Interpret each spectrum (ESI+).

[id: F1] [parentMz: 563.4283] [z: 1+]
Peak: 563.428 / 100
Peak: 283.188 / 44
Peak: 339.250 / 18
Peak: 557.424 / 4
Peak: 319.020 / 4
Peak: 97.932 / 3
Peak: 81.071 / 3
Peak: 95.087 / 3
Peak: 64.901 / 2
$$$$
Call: No confident match or formula. Retention time: 8.7 min.

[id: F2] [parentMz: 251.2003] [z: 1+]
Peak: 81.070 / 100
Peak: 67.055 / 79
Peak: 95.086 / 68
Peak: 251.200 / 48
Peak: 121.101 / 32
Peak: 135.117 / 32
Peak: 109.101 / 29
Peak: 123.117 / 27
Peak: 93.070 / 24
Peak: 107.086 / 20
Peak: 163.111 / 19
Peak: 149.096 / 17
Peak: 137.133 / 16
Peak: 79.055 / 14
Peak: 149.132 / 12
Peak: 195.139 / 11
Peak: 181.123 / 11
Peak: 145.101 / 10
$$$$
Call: Composition C16H27O2+; not identified further. Likely class: Fatty Acyls. Retention time: 8.5 min.
Peak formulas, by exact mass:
251.200 precursor
195.139 C12H19O2+ (C4H8 lost)
181.123 C11H17O2+ (C5H10 lost)
163.111 C11H15O+ (C5H12O lost)
149.132 C11H17+
149.096 C10H13O+
137.133 C10H17+
135.117 C10H15+
123.117 C9H15+
121.101 C9H13+
109.101 C8H13+
107.086 C8H11+
95.086 C7H11+
93.070 C7H9+
81.070 C6H9+
79.055 C6H7+
67.055 C5H7+

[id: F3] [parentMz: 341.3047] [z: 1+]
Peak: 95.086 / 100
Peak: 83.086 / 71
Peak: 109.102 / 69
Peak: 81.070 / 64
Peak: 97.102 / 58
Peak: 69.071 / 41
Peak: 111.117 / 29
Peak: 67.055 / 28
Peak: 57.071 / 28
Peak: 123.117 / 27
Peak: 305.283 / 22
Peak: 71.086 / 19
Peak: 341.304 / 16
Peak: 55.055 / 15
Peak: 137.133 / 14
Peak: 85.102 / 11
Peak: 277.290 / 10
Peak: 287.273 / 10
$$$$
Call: Composition C21H41O3+; not identified further. Retention time: 8.0 min.
Peak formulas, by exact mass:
341.304 precursor
277.290 C20H37+ (CH2O2 + H2O lost)
137.133 C10H17+
123.117 C9H15+
111.117 C8H15+
109.102 C8H13+
97.102 C7H13+
95.086 C7H11+
85.102 C6H13+
83.086 C6H11+
81.070 C6H9+
71.086 C5H11+
69.071 C5H9+
67.055 C5H7+
57.071 C4H9+
55.055 C4H7+
Chance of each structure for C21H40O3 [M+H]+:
(2-heptadec-8-enyl-1,3-dioxolan-4-yl)methanol, CCCCCCCCC=CCCCCCCCC1OCC(CO)O1 0.14
not listed 0.86

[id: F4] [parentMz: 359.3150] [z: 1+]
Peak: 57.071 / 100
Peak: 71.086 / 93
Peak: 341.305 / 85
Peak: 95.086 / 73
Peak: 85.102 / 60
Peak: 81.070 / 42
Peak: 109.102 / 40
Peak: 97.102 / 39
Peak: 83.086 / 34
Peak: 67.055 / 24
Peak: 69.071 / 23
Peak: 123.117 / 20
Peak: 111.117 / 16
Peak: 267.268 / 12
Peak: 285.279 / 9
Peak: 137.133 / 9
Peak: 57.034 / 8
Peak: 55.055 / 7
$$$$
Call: C21H42O4, seen as [M+H]+: MG 18:0. Class: monoacylglycerol. Retention time: 8.3 min.
Peak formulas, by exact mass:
267.268 C18H35O+ (C3H8O3 lost)
137.133 C10H17+
123.117 C9H15+
111.117 C8H15+
109.102 C8H13+
97.102 C7H13+
95.086 C7H11+
85.102 C6H13+
83.086 C6H11+
81.070 C6H9+
71.086 C5H11+
69.071 C5H9+
67.055 C5H7+
57.071 C4H9+
57.034 C3H5O+
55.055 C4H7+

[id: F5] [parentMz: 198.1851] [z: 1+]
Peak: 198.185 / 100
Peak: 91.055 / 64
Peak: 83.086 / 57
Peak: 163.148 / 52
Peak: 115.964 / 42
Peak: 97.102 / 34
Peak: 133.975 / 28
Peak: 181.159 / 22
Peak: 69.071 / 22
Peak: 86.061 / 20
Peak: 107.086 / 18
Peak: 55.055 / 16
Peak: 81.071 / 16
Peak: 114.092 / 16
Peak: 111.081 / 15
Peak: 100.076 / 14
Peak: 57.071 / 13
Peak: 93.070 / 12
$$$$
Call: Composition C12H24NO+; not identified further. Retention time: 9.0 min.
Peak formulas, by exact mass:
198.185 precursor
181.159 C12H21O+ (NH3 lost)
163.148 C12H19+ (H2O + NH3 lost)
114.092 C6H12NO+ (C6H12 lost)
111.081 C7H11O+ (C5H13N lost)
107.086 C8H11+ (C4H13NO lost)
100.076 C5H10NO+ (C7H14 lost)
97.102 C7H13+
93.070 C7H9+
91.055 C7H7+
86.061 C4H8NO+
83.086 C6H11+
81.071 C6H9+
69.071 C5H9+
57.071 C4H9+
55.055 C4H7+
Chance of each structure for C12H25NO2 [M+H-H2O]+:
3-hydroxydodecanamide, CCCCCCCCCC(O)CC(N)=O 0.07
CCCCCCC(O)CCCCC(N)=O (in silico) 0.03
not listed 0.90

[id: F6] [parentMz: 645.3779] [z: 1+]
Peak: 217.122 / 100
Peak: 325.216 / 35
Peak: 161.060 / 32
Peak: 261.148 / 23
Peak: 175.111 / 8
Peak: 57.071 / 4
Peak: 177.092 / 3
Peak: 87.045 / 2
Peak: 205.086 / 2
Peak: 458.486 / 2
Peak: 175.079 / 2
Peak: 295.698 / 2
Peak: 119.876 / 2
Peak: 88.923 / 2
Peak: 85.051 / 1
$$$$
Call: Unknown. Retention time: 8.0 min.

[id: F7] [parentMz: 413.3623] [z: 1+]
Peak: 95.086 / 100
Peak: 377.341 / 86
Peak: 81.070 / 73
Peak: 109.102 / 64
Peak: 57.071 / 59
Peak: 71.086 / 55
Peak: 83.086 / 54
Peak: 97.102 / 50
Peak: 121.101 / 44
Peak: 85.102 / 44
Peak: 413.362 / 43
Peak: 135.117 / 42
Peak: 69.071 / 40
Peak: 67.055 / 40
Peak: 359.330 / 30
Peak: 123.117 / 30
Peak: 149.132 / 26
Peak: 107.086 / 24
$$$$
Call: C25H49O4+; most likely C25H48O4 as [M+H]+. No structure assigned. Likely class: Fatty Acyls. Retention time: 8.7 min.
Peak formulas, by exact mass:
413.362 precursor
149.132 C11H17+
135.117 C10H15+
123.117 C9H15+
121.101 C9H13+
109.102 C8H13+
107.086 C8H11+
97.102 C7H13+
95.086 C7H11+
85.102 C6H13+
83.086 C6H11+
81.070 C6H9+
71.086 C5H11+
69.071 C5H9+
67.055 C5H7+
57.071 C4H9+
Chance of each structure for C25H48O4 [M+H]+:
Pentacosanedioic acid, O=C(O)CCCCCCCCCCCCCCCCCCCCCCCC(=O)O 0.44
2,2,4-tri(propan-2-yl)hexadecanedioic acid, CC(C)C(CCCCCCCCCCCC(=O)O)CC(C(=O)O)(C(C)C)C(C)C 0.03
not listed 0.53

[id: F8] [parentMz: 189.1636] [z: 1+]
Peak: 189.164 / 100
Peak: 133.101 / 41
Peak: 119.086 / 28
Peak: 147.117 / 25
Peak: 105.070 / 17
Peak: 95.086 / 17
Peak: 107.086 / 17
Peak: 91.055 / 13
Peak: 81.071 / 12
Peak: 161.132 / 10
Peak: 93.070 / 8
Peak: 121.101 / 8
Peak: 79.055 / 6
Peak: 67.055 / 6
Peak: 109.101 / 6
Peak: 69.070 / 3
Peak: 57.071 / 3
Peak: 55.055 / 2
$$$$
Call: Composition C14H21+; not identified further. Retention time: 8.4 min.
Peak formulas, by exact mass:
189.164 precursor
161.132 C12H17+ (C2H4 lost)
147.117 C11H15+ (C3H6 lost)
133.101 C10H13+ (C4H8 lost)
121.101 C9H13+ (C5H8 lost)
119.086 C9H11+ (C5H10 lost)
109.101 C8H13+ (C6H8 lost)
107.086 C8H11+ (C6H10 lost)
105.070 C8H9+ (C6H12 lost)
95.086 C7H11+ (C7H10 lost)
93.070 C7H9+ (C7H12 lost)
91.055 C7H7+ (C7H14 lost)
81.071 C6H9+
79.055 C6H7+
69.070 C5H9+
67.055 C5H7+
57.071 C4H9+
55.055 C4H7+
Chance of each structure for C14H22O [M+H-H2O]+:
C=C(C)C1CCC2(C)CCC(O)C=C2C1 0.09
CC1(O)CCC2C=CCC3C(C21)C3(C)C (in silico) 0.03
CC1=CC2(C=CC(C)O2)C(C(C)C)CC1 0.03
not listed 0.85

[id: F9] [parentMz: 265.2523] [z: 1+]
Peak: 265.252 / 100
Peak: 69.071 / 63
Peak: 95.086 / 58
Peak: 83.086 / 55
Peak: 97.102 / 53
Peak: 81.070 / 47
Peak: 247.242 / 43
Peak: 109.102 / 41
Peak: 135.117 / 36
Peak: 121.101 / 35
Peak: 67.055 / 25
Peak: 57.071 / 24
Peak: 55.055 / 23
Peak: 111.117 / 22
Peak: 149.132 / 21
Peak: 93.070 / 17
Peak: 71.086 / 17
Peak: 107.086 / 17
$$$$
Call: C18H33O+; most likely C18H34O2 as [M+H-H2O]+. No structure assigned. Retention time: 7.8 min.
Peak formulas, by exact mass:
265.252 precursor
247.242 C18H31+ (H2O lost)
149.132 C11H17+
135.117 C10H15+
121.101 C9H13+
111.117 C8H15+
109.102 C8H13+
107.086 C8H11+
97.102 C7H13+
95.086 C7H11+
93.070 C7H9+
83.086 C6H11+
81.070 C6H9+
71.086 C5H11+
69.071 C5H9+
67.055 C5H7+
57.071 C4H9+
55.055 C4H7+

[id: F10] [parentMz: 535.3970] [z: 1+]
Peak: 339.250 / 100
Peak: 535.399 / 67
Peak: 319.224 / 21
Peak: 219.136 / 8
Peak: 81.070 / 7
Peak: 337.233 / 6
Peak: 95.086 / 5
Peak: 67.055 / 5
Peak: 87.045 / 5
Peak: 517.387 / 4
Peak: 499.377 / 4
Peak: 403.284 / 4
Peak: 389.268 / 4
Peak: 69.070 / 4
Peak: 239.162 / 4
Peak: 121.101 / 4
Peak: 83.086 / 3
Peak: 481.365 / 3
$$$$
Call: No confident match or formula. Retention time: 7.8 min.

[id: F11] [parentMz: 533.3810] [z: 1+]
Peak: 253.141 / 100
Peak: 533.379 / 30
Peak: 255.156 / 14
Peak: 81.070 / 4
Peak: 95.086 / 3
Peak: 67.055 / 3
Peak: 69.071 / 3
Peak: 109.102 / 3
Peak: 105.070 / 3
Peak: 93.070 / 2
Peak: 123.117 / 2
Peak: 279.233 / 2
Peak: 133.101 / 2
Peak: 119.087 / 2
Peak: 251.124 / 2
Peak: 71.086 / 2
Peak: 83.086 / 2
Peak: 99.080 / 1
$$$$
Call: Unknown. Retention time: 8.2 min.

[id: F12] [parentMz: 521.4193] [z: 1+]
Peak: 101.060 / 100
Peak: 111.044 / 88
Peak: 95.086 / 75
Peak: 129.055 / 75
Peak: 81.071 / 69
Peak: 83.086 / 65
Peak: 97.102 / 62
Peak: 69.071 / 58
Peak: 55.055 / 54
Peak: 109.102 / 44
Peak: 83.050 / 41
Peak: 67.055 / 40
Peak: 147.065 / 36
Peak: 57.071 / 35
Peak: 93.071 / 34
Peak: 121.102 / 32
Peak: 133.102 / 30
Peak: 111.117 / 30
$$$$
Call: Not annotated. Retention time: 8.1 min.

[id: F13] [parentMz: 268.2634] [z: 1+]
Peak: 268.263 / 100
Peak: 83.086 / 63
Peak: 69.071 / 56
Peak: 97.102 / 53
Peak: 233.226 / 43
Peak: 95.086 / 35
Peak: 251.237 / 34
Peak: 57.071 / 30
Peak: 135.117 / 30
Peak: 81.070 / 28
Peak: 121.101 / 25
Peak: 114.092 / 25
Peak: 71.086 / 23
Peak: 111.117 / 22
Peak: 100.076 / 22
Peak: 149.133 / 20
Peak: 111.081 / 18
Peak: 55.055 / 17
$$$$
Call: Composition C17H34NO+; not identified further. Likely class: Fatty Acyls. Retention time: 9.1 min.
Peak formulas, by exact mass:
268.263 precursor
251.237 C17H31O+ (NH3 lost)
233.226 C17H29+ (H2O + NH3 lost)
135.117 C10H15+
121.101 C9H13+
114.092 C6H12NO+
111.117 C8H15+
111.081 C7H11O+
100.076 C5H10NO+
97.102 C7H13+
95.086 C7H11+
83.086 C6H11+
81.070 C6H9+
71.086 C5H11+
69.071 C5H9+
57.071 C4H9+
55.055 C4H7+

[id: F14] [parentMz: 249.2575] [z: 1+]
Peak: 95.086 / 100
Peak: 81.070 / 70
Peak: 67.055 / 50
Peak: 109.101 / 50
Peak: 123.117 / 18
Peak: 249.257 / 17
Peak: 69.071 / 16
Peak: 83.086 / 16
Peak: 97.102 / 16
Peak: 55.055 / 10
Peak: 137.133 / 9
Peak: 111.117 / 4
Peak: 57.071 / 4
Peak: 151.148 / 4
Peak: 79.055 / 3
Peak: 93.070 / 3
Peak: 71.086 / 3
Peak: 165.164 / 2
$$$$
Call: Composition C18H33+; not identified further. Retention time: 8.4 min.
Peak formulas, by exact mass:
249.257 precursor
137.133 C10H17+
123.117 C9H15+
111.117 C8H15+
109.101 C8H13+
97.102 C7H13+
95.086 C7H11+
83.086 C6H11+
81.070 C6H9+
69.071 C5H9+
67.055 C5H7+
57.071 C4H9+
55.055 C4H7+

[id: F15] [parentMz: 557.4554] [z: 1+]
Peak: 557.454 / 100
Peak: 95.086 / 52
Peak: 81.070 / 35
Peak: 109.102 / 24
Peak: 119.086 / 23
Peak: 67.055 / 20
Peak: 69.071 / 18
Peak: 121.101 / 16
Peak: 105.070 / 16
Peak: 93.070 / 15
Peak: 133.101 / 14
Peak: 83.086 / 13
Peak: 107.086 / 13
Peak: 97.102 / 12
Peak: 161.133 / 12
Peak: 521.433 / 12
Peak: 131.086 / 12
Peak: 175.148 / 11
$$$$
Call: Unknown. Retention time: 8.4 min.

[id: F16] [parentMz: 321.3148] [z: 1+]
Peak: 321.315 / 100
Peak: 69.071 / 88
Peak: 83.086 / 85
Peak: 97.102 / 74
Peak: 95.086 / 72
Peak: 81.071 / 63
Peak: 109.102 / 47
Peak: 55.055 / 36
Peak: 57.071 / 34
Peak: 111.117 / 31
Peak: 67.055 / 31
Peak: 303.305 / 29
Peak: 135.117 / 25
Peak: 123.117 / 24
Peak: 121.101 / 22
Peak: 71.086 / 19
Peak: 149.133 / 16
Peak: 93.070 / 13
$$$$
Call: Composition C22H41O+; not identified further. Likely class: Fatty Acyls. May be an in-source fragment. Retention time: 9.0 min.
Peak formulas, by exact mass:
321.315 precursor
303.305 C22H39+ (H2O lost)
149.133 C11H17+
135.117 C10H15+
123.117 C9H15+
121.101 C9H13+
111.117 C8H15+
109.102 C8H13+
97.102 C7H13+
95.086 C7H11+
93.070 C7H9+
83.086 C6H11+
81.071 C6H9+
71.086 C5H11+
69.071 C5H9+
67.055 C5H7+
57.071 C4H9+
55.055 C4H7+

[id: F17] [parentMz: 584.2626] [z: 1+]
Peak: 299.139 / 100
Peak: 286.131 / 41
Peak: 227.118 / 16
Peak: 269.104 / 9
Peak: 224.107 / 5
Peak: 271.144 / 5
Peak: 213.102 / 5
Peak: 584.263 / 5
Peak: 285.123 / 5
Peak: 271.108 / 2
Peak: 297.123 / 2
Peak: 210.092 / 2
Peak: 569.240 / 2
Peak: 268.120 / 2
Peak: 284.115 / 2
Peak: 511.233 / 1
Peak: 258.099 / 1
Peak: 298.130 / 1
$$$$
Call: No confident match or formula. Retention time: 8.7 min.

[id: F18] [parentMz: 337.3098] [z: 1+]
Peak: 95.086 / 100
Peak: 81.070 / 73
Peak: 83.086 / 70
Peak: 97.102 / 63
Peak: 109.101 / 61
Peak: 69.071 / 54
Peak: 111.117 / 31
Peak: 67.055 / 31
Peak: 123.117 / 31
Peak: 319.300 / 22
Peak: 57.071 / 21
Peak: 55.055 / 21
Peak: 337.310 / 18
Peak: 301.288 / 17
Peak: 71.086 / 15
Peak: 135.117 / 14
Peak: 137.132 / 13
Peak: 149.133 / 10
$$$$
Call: Composition C22H41O2+; not identified further. Likely class: Fatty Acyls. Retention time: 8.3 min.
Peak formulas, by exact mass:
337.310 precursor
319.300 C22H39O+ (H2O lost)
149.133 C11H17+
137.132 C10H17+
135.117 C10H15+
123.117 C9H15+
111.117 C8H15+
109.101 C8H13+
97.102 C7H13+
95.086 C7H11+
83.086 C6H11+
81.070 C6H9+
71.086 C5H11+
69.071 C5H9+
67.055 C5H7+
57.071 C4H9+
55.055 C4H7+

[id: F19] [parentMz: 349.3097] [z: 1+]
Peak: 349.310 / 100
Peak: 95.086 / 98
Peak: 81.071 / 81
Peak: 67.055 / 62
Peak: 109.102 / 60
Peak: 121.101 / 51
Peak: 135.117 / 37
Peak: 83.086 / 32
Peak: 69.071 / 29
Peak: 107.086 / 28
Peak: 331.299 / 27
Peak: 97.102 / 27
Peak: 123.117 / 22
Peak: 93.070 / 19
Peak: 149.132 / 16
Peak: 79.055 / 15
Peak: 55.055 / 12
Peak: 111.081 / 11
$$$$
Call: Composition C23H41O2+; not identified further. Retention time: 8.2 min.
Peak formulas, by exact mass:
349.310 precursor
149.132 C11H17+
135.117 C10H15+
123.117 C9H15+
121.101 C9H13+
111.081 C7H11O+
109.102 C8H13+
107.086 C8H11+
97.102 C7H13+
95.086 C7H11+
93.070 C7H9+
83.086 C6H11+
81.071 C6H9+
79.055 C6H7+
69.071 C5H9+
67.055 C5H7+
55.055 C4H7+

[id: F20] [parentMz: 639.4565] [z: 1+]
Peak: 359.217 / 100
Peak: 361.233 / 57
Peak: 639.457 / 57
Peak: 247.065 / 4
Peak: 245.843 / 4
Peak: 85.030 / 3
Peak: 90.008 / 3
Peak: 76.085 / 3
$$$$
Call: Unknown. Retention time: 8.9 min.

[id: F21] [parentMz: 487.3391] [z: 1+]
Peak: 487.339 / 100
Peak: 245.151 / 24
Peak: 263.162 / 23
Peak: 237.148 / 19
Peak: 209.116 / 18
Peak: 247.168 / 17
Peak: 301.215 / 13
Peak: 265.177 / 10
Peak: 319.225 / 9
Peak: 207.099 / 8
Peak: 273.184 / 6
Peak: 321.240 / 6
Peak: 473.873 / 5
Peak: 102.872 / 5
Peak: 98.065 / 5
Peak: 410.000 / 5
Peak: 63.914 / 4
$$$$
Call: No confident match or formula. Retention time: 8.0 min.

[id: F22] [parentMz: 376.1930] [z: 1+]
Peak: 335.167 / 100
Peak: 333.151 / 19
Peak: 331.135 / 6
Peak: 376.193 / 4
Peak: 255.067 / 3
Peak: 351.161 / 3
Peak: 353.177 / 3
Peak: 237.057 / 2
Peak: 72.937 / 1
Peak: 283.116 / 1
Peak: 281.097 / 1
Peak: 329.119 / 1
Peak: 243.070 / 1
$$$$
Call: No confident match or formula. Retention time: 7.9 min.

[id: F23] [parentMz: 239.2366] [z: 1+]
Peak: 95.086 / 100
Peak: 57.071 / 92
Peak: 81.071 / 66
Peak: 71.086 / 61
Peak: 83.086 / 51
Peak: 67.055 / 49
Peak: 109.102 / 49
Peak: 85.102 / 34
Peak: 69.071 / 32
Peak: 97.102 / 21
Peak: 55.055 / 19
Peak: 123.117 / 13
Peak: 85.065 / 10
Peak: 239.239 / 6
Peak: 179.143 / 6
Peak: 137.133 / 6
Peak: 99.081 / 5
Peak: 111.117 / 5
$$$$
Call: Composition C16H31O+; not identified further. Likely class: Fatty Acyls. Retention time: 8.2 min.
Peak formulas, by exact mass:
239.239 precursor
137.133 C10H17+
123.117 C9H15+
111.117 C8H15+
109.102 C8H13+
99.081 C6H11O+
97.102 C7H13+
95.086 C7H11+
85.102 C6H13+
85.065 C5H9O+
83.086 C6H11+
81.071 C6H9+
71.086 C5H11+
69.071 C5H9+
67.055 C5H7+
57.071 C4H9+
55.055 C4H7+

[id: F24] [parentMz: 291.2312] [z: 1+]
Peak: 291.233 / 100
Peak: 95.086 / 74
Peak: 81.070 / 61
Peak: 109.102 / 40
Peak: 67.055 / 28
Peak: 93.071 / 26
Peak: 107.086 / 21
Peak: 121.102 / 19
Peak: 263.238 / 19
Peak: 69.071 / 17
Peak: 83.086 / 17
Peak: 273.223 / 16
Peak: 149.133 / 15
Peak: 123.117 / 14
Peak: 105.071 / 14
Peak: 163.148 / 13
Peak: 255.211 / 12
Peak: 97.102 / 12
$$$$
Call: Composition C19H31O2+; not identified further. Retention time: 8.3 min.
Peak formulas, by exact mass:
291.233 precursor
273.223 C19H29O+ (H2O lost)
263.238 C18H31O+ (CO lost)
255.211 C19H27+ (2 H2O lost)
163.148 C12H19+
149.133 C11H17+
123.117 C9H15+
121.102 C9H13+
109.102 C8H13+
107.086 C8H11+
105.071 C8H9+
97.102 C7H13+
95.086 C7H11+
93.071 C7H9+
83.086 C6H11+
81.070 C6H9+
69.071 C5H9+
67.055 C5H7+

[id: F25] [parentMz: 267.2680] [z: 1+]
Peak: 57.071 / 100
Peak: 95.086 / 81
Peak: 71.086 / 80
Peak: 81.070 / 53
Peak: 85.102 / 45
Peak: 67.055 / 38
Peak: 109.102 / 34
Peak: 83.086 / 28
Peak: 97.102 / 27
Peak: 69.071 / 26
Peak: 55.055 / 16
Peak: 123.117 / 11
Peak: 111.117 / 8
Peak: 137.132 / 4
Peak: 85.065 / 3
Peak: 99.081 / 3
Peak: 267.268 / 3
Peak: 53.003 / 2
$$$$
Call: Composition C18H35O+; not identified further. Likely class: Fatty Acyls. Retention time: 8.3 min.
Peak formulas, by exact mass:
267.268 precursor
123.117 C9H15+
111.117 C8H15+
109.102 C8H13+
97.102 C7H13+
95.086 C7H11+
85.102 C6H13+
83.086 C6H11+
81.070 C6H9+
71.086 C5H11+
69.071 C5H9+
67.055 C5H7+
57.071 C4H9+
55.055 C4H7+

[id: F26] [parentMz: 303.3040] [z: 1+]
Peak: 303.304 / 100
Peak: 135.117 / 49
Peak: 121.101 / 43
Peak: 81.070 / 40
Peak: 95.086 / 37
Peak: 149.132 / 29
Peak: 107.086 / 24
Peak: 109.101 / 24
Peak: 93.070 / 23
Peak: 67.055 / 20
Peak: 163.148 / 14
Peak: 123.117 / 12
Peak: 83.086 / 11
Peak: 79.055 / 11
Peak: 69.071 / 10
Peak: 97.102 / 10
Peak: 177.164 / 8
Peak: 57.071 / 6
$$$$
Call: Composition C22H39+; not identified further. May be an in-source fragment. Retention time: 9.1 min.
Peak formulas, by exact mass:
303.304 precursor
177.164 C13H21+
163.148 C12H19+
149.132 C11H17+
135.117 C10H15+
123.117 C9H15+
121.101 C9H13+
109.101 C8H13+
107.086 C8H11+
97.102 C7H13+
95.086 C7H11+
93.070 C7H9+
83.086 C6H11+
81.070 C6H9+
79.055 C6H7+
69.071 C5H9+
67.055 C5H7+
57.071 C4H9+

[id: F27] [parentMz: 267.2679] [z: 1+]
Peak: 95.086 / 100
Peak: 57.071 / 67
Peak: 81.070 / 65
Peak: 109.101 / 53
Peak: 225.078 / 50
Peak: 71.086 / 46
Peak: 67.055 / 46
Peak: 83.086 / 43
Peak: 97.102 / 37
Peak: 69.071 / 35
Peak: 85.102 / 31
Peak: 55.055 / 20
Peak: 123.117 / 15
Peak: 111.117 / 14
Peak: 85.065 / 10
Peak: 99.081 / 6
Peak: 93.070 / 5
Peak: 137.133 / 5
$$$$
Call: Composition C18H35O+; not identified further. Retention time: 8.8 min.
Peak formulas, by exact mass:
137.133 C10H17+
123.117 C9H15+
111.117 C8H15+
109.101 C8H13+
99.081 C6H11O+
97.102 C7H13+
95.086 C7H11+
93.070 C7H9+
85.102 C6H13+
85.065 C5H9O+
83.086 C6H11+
81.070 C6H9+
71.086 C5H11+
69.071 C5H9+
67.055 C5H7+
57.071 C4H9+
55.055 C4H7+
Chance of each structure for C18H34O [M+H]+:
octadec-1-yn-3-ol, C#CC(O)CCCCCCCCCCCCCCC 0.05
octadec-1-en-5-one, C=CCCC(=O)CCCCCCCCCCCCC 0.05
octadec-17-en-6-one, C=CCCCCCCCCCCC(=O)CCCCC 0.04
not listed 0.86

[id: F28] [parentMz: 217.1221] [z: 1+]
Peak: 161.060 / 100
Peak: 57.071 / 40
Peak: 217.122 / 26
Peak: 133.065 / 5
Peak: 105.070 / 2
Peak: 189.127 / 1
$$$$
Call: Composition C14H17O2+; not identified further. Retention time: 8.0 min.
Peak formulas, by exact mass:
217.122 precursor
161.060 C10H9O2+ (C4H8 lost)
133.065 C9H9O+ (C5H8O lost)
57.071 C4H9+

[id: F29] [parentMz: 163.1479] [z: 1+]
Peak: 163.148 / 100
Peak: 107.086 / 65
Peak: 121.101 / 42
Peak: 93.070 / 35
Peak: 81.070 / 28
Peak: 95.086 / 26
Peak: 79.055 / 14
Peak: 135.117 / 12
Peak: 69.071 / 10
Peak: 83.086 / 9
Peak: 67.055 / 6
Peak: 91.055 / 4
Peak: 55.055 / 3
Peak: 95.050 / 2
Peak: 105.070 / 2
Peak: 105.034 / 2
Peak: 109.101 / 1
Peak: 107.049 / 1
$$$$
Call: Composition C12H19+; not identified further. Retention time: 8.9 min.
Peak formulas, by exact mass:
163.148 precursor
135.117 C10H15+ (C2H4 lost)
121.101 C9H13+ (C3H6 lost)
107.086 C8H11+ (C4H8 lost)
95.086 C7H11+ (C5H8 lost)
93.070 C7H9+ (C5H10 lost)
91.055 C7H7+ (C5H12 lost)
83.086 C6H11+ (C6H8 lost)
81.070 C6H9+ (C6H10 lost)
79.055 C6H7+ (C6H12 lost)
69.071 C5H9+ (C7H10 lost)
67.055 C5H7+ (C7H12 lost)
55.055 C4H7+

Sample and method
Organism or sample type: Homo sapiens
Instrument: Q Exactive
Clinical group: Alzheimer's disease or chronic illness
Extract: methanol-water (4:1)
Material: blood plasma
Method: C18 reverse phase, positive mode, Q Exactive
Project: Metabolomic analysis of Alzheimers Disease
Tags: Alzheimer's, Plasma, CSF
